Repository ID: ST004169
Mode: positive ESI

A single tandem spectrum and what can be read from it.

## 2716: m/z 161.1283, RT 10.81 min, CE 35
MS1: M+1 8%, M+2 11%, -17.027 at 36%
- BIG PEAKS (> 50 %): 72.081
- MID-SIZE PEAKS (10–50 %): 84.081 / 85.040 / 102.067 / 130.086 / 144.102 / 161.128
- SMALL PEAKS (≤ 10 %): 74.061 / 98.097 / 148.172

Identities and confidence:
2716 (161.1283): Composition C7H17N2O2+; not identified further.
